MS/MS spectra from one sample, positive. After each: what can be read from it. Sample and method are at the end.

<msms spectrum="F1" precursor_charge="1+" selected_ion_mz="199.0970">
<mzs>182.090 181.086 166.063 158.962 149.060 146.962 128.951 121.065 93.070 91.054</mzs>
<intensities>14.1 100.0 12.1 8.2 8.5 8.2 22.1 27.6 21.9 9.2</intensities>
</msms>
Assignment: Ion C10H15O4+, likely [M+H]+ of C10H14O4; structure open. Confidence 0.92. RT = 1.6 min.
Annotated peaks: 91.054: C7H7+; 93.070: C7H9+; 121.065: C8H9O+; 149.060: C9H9O2+; 166.063: C9H10O3+•; 181.086: C10H13O3+

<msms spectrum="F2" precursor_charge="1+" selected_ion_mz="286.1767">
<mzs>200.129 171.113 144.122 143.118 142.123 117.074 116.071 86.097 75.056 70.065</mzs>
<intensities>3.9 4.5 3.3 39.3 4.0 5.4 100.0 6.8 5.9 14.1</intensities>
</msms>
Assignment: Ion C13H24N3O4+, likely [M+H]+ of C13H23N3O4; structure open. Confidence 0.96. RT = 1.8 min.
Annotated peaks: 70.065: C4H8N+; 75.056: C2H7N2O+; 86.097: C5H12N+; 116.071: C5H10NO2+; 142.123: C8H16NO+; 143.118: C7H15N2O+; 171.113: C8H15N2O2+
Chance of each structure for C13H23N3O4 [M+H]+: Ala-Val-Pro, CC(N)C(=O)NC(C(=O)N1CCCC1C(=O)O)C(C)C: 51%; Val-Ala-Pro, CC(NC(=O)C(N)C(C)C)C(=O)N1CCCC1C(=O)O: 4%; CC(C)CC(N)C(=O)NCC(=O)N1CCCC1C(=O)O: 4%; not listed: 41%

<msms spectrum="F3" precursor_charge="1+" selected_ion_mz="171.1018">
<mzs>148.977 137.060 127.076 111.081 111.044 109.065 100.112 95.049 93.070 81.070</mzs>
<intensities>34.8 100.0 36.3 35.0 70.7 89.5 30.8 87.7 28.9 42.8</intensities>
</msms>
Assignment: Ion C9H15O3+, likely [M+H]+ of C9H14O3; structure open. Confidence 0.96. RT = 1.5 min.
Annotated peaks: 81.070: C6H9+; 93.070: C7H9+; 95.049: C6H7O+; 109.065: C7H9O+; 111.044: C6H7O2+; 111.081: C7H11O+; 127.076: C7H11O2+; 137.060: C8H9O2+

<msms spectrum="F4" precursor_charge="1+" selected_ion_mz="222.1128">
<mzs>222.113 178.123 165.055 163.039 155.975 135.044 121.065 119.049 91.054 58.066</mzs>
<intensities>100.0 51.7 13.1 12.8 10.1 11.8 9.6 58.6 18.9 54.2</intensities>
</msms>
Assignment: Composition C12H16NO3+; not identified further. Confidence 1.00. RT = 1.6 min.
Annotated peaks: 58.066: C3H8N+; 91.054: C7H7+; 119.049: C8H7O+; 121.065: C8H9O+; 135.044: C8H7O2+; 163.039: C9H7O3+; 165.055: C9H9O3+; 178.123: C11H16NO+; 222.113: C12H16NO3+ precursor

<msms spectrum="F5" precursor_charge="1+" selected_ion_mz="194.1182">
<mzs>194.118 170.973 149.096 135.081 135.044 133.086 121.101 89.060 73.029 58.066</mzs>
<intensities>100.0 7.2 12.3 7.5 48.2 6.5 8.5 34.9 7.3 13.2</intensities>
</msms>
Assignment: Composition C11H16NO2+; not identified further. Confidence 0.99. RT = 1.6 min.
Annotated peaks: 58.066: C3H8N+; 73.029: C3H5O2+; 121.101: C9H13+; 135.044: C8H7O2+; 135.081: C9H11O+; 149.096: C10H13O+; 194.118: C11H16NO2+ precursor

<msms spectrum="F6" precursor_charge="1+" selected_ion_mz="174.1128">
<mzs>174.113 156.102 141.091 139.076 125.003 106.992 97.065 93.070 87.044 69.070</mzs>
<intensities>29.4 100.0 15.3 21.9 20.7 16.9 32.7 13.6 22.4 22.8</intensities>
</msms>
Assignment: Ion C8H16NO3+, likely [M+H]+ of C8H15NO3; structure open. Confidence 0.84. RT = 1.7 min.
Annotated peaks: 69.070: C5H9+; 87.044: C4H7O2+; 93.070: C7H9+; 97.065: C6H9O+; 139.076: C8H11O2+; 156.102: C8H14NO2+; 174.113: C8H16NO3+ precursor

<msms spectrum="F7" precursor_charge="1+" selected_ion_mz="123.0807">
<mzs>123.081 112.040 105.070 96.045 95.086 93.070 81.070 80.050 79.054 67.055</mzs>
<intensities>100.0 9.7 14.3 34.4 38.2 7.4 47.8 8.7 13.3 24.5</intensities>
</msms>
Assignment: Composition C8H11O+; not identified further. Confidence 0.99. RT = 1.6 min.
Annotated peaks: 67.055: C5H7+; 79.054: C6H7+; 81.070: C6H9+; 93.070: C7H9+; 95.086: C7H11+; 105.070: C8H9+; 123.081: C8H11O+ precursor

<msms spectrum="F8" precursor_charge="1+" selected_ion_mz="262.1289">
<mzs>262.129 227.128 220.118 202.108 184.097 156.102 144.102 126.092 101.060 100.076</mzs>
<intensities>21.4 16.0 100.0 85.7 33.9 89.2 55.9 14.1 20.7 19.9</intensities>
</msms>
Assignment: Ion C11H20NO6+, likely [M+H]+ of C11H19NO6; structure open. Likely class: Carboxylic acids and derivatives. Confidence 0.97. RT = 1.6 min.
Annotated peaks: 100.076: C5H10NO+; 101.060: C5H9O2+; 126.092: C7H12NO+; 144.102: C7H14NO2+; 156.102: C8H14NO2+; 184.097: C9H14NO3+; 202.108: C9H16NO4+; 220.118: C9H18NO5+; 262.129: C11H20NO6+ precursor

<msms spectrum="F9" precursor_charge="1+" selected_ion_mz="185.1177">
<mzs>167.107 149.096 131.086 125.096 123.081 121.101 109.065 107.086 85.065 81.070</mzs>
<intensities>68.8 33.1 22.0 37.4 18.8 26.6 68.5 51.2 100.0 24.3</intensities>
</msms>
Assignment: Ion C10H17O3+, likely [M+H]+ of C10H16O3; structure open. Confidence 0.90. RT = 1.5 min.
Annotated peaks: 81.070: C6H9+; 85.065: C5H9O+; 107.086: C8H11+; 109.065: C7H9O+; 121.101: C9H13+; 123.081: C8H11O+; 125.096: C8H13O+; 131.086: C10H11+; 149.096: C10H13O+; 167.107: C10H15O2+
Chance of each structure for C10H16O3 [M+H]+: 3-isopropenyl-6-oxoheptanoic acid, C=C(C)C(CCC(C)=O)CC(=O)O: 14%; not listed: 86%

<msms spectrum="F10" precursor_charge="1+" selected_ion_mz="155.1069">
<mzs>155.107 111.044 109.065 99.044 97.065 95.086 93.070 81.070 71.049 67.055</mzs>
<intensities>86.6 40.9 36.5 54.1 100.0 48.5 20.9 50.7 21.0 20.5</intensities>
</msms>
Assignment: Ion C9H15O2+, likely [M+H]+ of C9H14O2; structure open. Confidence 0.87. RT = 1.6 min.
Annotated peaks: 67.055: C5H7+; 71.049: C4H7O+; 81.070: C6H9+; 93.070: C7H9+; 95.086: C7H11+; 97.065: C6H9O+; 99.044: C5H7O2+; 109.065: C7H9O+; 111.044: C6H7O2+; 155.107: C9H15O2+ precursor

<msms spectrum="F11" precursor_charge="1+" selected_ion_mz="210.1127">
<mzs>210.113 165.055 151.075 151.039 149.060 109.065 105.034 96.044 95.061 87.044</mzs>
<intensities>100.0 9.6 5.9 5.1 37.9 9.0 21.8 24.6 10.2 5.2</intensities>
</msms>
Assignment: Composition C11H16NO3+; not identified further. Confidence 0.98. RT = 1.7 min.
Annotated peaks: 87.044: C4H7O2+; 96.044: C5H6NO+; 105.034: C7H5O+; 109.065: C7H9O+; 149.060: C9H9O2+; 151.039: C8H7O3+; 151.075: C9H11O2+; 165.055: C9H9O3+; 210.113: C11H16NO3+ precursor

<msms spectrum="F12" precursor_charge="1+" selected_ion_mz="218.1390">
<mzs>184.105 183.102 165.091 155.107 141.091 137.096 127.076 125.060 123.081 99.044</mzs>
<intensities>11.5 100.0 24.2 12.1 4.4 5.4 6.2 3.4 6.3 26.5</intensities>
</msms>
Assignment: Ion C10H20NO4+, likely [M+NH4]+ of C10H16O4; structure open. Confidence 0.99. RT = 1.8 min.
Annotated peaks: 99.044: C5H7O2+; 123.081: C8H11O+; 127.076: C7H11O2+; 137.096: C9H13O+; 141.091: C8H13O2+; 155.107: C9H15O2+; 165.091: C10H13O2+; 183.102: C10H15O3+
Chance of each structure for C10H16O4 [M+NH4]+: 6,9-dioxo-decanoic acid, CC(=O)CCC(=O)CCCCC(=O)O: 18%; not listed: 82%

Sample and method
Organism: Homo sapiens
Mass spectrometer: Q Exactive
Study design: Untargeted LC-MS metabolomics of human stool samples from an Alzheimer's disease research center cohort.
Material: stool
Study: U19 Stanford ADRC Samples
